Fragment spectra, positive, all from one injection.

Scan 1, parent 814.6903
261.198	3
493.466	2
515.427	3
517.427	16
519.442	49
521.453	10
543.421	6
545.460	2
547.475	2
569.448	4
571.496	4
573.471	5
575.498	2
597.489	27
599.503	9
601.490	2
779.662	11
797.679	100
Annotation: Peaks explained: 599.503 C39H67O4+, 597.489 C39H65O4+, 519.442 C33H59O4+. Level 3: TG 48:5 | C51H88O6 | [M+NH4]+. Sum composition; the individual chains are not resolved. RT = 1538 s

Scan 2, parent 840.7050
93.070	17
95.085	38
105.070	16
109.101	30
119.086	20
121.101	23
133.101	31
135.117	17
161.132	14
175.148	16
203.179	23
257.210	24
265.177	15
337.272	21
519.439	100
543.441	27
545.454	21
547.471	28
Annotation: Assigned ions: 547.471 C35H63O4+, 543.441 C35H59O4+, 519.439 C33H59O4+, 133.101 C10H13+, 109.101 C8H13+, 95.085 C7H11+. Lipid: TG 50:6 (C53H90O6, [M+NH4]+). RT = 1549 s

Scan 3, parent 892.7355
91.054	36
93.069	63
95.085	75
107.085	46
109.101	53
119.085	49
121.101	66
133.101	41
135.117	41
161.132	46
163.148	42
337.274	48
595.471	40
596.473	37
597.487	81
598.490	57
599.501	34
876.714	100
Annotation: Main product ions: 597.487 C39H65O4+, 121.101 C9H13+, 95.085 C7H11+, 93.069 C7H9+. [M+NH4]+ of TG 54:8, C57H94O6 (rule-based lipid annotation). Sum composition; the individual chains are not resolved. RT = 1557 s

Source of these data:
Source: Homo sapiens
Extract: modified Folch chloroform/methanol
Method: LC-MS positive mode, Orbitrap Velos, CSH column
Material: plasma
Project: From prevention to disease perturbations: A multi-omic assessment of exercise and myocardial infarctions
